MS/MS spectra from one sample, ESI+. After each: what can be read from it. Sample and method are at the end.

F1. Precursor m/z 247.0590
84.046 4 C4H6NO+
84.961 4
100.077 10 C5H10NO+
111.045 6 C6H7O2+
114.092 43 C6H12NO+
115.096 18
118.088 6
124.088 5 C6H10N3+
129.056 4
134.062 3
136.075 12 C6H8N4+•
142.088 4 C7H12NO2+
161.082 4 C8H9N4+ (loss of CH3KO2)
173.083 3
210.922 3
212.847 3
224.930 6
224.967 3
232.076 4
237.910 5
247.059 100 C9H12KN4O2+ precursor
Composition C9H12KN4O2+; not identified further. Another ion of the same compound would help confirm this. Confidence 0.93. Observed at 0.9 min.

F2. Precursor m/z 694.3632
83.050 7 C5H7O+
83.086 5 C6H11+
87.045 4 C4H7O2+
89.060 4
101.061 4
103.076 4
111.044 22 C6H7O2+
127.075 4 C7H11O2+
129.055 9 C6H9O3+
149.071 4
155.070 100
156.074 10
173.081 34
174.087 4
185.081 3
199.096 6
217.107 34
218.114 4
219.077 3
261.133 5
389.180 4
401.180 14
402.184 4
433.206 7
605.281 3
649.306 23 C36H38FN8O3+ (loss of C2H7N)
650.310 7
694.367 7 C38H45FN9O3+ precursor
Formula C38H44FN9O3 ([M+H]+), rings plus double bonds: 21. No structure assigned. Observed at 5.1 min.

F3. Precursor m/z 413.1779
83.050 1
87.045 2
89.060 20 C4H9O2+
100.077 1
103.076 7 C5H11O2+
111.044 1 C6H7O2+
123.093 1
133.086 12
147.102 2 C7H15O3+
149.073 2
155.072 2
163.030 1
173.083 1
177.112 3 C8H17O4+
228.083 8
237.088 3
273.064 2
291.075 1
297.139 1
314.148 1
413.178 100 C18H30NaO9+ precursor
Ion C18H30NaO9+, likely [M+Na]+ of C18H30O9; structure open. Another ion of the same compound would help confirm this. Confidence 0.93. Observed at 4.6 min.

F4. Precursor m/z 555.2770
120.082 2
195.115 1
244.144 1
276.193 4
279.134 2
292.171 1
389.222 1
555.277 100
No annotation. Observed at 2.8 min.

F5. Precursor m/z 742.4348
86.097 9 C5H12N+
183.149 63 C10H19N2O+
184.153 7
185.165 10 C10H21N2O+
187.107 14 C8H15N2O3+
211.144 100 C11H19N2O2+
212.147 13
213.160 7 C11H21N2O2+
215.102 10 C9H15N2O4+
228.170 3
282.217 5
310.212 47
311.216 10
312.155 22
313.159 4
379.234 3
395.303 4
397.246 4
423.296 8
424.300 3
425.239 24
426.241 6
496.312 5
524.308 22
525.311 8
528.339 17
529.341 6
637.390 4
Ion C34H60N7O11+, likely [M+H]+ of C34H59N7O11; structure open. Confidence 0.95. Observed at 2.9 min.

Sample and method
Species: Homo sapiens
Instrument: Q Exactive
Preparation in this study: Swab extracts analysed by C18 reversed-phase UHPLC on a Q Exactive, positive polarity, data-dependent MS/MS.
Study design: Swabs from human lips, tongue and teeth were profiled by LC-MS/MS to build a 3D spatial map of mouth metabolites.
Material: mouth swab
Method: C18 RP-UHPLC, Q Exactive, positive mode
Dataset: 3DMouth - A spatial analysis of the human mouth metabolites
